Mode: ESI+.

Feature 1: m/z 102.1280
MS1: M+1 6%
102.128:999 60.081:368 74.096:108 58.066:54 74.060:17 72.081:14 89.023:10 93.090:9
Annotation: Composition C6H16N+; not identified further. Likely class: Organonitrogen compounds. Retention time: 112 s. CE 30.
Fragment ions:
  102.128 = C6H16N+ (precursor)
  74.096 = C4H12N+ loss of C2H4
  60.081 = C3H10N+ loss of C3H6
  58.066 = C3H8N+ loss of C3H8

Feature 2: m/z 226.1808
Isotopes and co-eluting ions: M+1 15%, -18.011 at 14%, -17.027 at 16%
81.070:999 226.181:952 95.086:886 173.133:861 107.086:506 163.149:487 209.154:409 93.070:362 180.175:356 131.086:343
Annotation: Composition C13H24NO2+; not identified further. Retention time: 112 s. CE 30.
Fragment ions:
  226.181 = C13H24NO2+ (precursor)
  209.154 = C13H21O2+ loss of NH3
  180.175 = C12H22N+ loss of CH2O2
  173.133 = C13H17+ loss of 2 H2O + NH3
  163.149 = C12H19+ loss of CH5NO2
  131.086 = C10H11+ loss of C3H13NO2
  107.086 = C8H11+
  95.086 = C7H11+
  93.070 = C7H9+
  81.070 = C6H9+

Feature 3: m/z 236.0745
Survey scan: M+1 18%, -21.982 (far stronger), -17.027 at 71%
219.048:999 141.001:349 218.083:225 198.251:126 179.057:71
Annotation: Composition C12H14NO2S+; not identified further. Retention time: 113 s. CE 30.
Fragment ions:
  219.048 = C12H11O2S+ loss of NH3
  141.001 = C6H5O2S+ loss of C6H9N

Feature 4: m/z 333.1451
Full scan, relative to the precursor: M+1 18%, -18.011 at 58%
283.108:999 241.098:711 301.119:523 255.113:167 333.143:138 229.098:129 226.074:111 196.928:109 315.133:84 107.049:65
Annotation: Ion C17H21N2O5+, likely [M+H]+ of C17H20N2O5; structure open. Retention time: 113 s. CE 30.
Fragment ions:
  333.143 = C17H21N2O5+ (precursor)
  301.119 = C16H17N2O4+ loss of CH4O
  283.108 = C16H15N2O3+ loss of CH6O2
  255.113 = C15H15N2O2+ loss of C2H6O3
  241.098 = C14H13N2O2+ loss of C3H8O3
  229.098 = C13H13N2O2+
  226.074 = C13H10N2O2+•
  107.049 = C7H7O+

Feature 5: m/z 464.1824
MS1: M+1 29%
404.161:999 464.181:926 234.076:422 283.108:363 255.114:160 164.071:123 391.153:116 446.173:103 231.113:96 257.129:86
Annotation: Ion C25H26N3O6+, likely [M+H]+ of C25H25N3O6; structure open. Retention time: 113 s. CE 30.
Fragment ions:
  464.181 = C25H26N3O6+ (precursor)
  446.173 = C25H24N3O5+ loss of H2O
  404.161 = C23H22N3O4+ loss of C2H4O2
  391.153 = C22H21N3O4+•
  283.108 = C16H15N2O3+
  257.129 = C15H17N2O2+
  255.114 = C15H15N2O2+
  234.076 = C12H12NO4+
  231.113 = C13H15N2O2+
  164.071 = C9H10NO2+

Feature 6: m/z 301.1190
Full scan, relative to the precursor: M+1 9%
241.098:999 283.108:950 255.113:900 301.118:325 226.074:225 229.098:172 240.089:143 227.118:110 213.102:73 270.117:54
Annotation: Composition C16H17N2O4+; not identified further. Retention time: 113 s. CE 30.
Fragment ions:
  301.118 = C16H17N2O4+ (precursor)
  283.108 = C16H15N2O3+ loss of H2O
  255.113 = C15H15N2O2+ loss of CH2O2
  241.098 = C14H13N2O2+ loss of C2H4O2
  240.089 = C14H12N2O2+•
  229.098 = C13H13N2O2+ loss of C3H4O2
  227.118 = C14H15N2O+ loss of C2H2O3
  226.074 = C13H10N2O2+•
  213.102 = C13H13N2O+ loss of C3H4O3

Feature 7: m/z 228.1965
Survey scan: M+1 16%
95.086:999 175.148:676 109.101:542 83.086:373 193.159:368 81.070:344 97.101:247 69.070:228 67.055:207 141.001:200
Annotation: Composition C13H26NO2+; not identified further. Likely class: Fatty Acyls. Retention time: 114 s. CE 30.
Fragment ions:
  193.159 = C13H21O+ loss of H2O + NH3
  175.148 = C13H19+ loss of 2 H2O + NH3
  109.101 = C8H13+
  97.101 = C7H13+
  95.086 = C7H11+
  83.086 = C6H11+
  81.070 = C6H9+
  69.070 = C5H9+
  67.055 = C5H7+

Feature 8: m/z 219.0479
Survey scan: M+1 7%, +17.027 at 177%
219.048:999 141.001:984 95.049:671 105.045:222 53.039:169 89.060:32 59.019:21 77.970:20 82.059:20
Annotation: Ion C12H11O2S+, likely [M+H]+ of C12H10O2S; structure open. Retention time: 114 s. CE 30.
Fragment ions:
  219.048 = C12H11O2S+ (precursor)
  141.001 = C6H5O2S+ loss of C6H6
  95.049 = C6H7O+
  53.039 = C4H5+
Candidates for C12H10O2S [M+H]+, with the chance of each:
  Diphenylsulfone, O=S(=O)(c1ccccc1)c1ccccc1 45%
  none of these 55%

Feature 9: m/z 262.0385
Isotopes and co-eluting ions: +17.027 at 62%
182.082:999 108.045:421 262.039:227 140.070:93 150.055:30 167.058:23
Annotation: Ion C9H12NO6S+, likely [M+H]+ of C9H11NO6S; structure open. Likely class: Organic sulfuric acids and derivatives. Retention time: 114 s. CE 30.
Fragment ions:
  262.039 = C9H12NO6S+ (precursor)
  182.082 = C9H12NO3+ loss of SO3
  140.070 = C7H10NO2+
  108.045 = C6H6NO+
Candidates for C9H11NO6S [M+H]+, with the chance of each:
  (4-acetamido-2-methoxyphenyl) hydrogen sulfate, COc1cc(NC(C)=O)ccc1OS(=O)(=O)O 44%
  COc1ccc(NC(C)=O)cc1OS(=O)(=O)O (in silico) 8%
  none of these 48%

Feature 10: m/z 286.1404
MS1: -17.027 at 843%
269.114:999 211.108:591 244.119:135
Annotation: Composition C12H20N3O5+; not identified further. Retention time: 115 s. CE 30.
Fragment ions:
  269.114 = C12H17N2O5+ loss of NH3
  244.119 = C11H18NO5+ loss of CH2N2
  211.108 = C10H15N2O3+ loss of C2H5NO2

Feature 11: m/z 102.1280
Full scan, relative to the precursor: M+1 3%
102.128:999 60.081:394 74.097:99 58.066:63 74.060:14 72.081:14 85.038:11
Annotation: Composition C6H16N+; not identified further. Retention time: 115 s. CE 30.
Fragment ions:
  102.128 = C6H16N+ (precursor)
  74.097 = C4H12N+ loss of C2H4
  60.081 = C3H10N+ loss of C3H6
  58.066 = C3H8N+ loss of C3H8

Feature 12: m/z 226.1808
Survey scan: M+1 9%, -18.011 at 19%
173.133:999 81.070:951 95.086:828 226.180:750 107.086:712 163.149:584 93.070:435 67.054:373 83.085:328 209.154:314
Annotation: Composition C13H24NO2+; not identified further. Retention time: 115 s. CE 30.
Fragment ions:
  226.180 = C13H24NO2+ (precursor)
  209.154 = C13H21O2+ loss of NH3
  173.133 = C13H17+ loss of 2 H2O + NH3
  163.149 = C12H19+ loss of CH5NO2
  107.086 = C8H11+
  95.086 = C7H11+
  93.070 = C7H9+
  83.085 = C6H11+
  81.070 = C6H9+
  67.054 = C5H7+

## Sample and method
Sample origin: Homo sapiens
Mass spectrometer: Thermo Q Exactive Plus Orbitrap
Study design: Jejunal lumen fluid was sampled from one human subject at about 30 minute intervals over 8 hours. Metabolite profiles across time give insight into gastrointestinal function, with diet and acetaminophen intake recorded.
Time: time point 12
Method: HILIC, positive mode
Material: jejunum lumen supernatant
This injection: factor: Time point 12
Dataset: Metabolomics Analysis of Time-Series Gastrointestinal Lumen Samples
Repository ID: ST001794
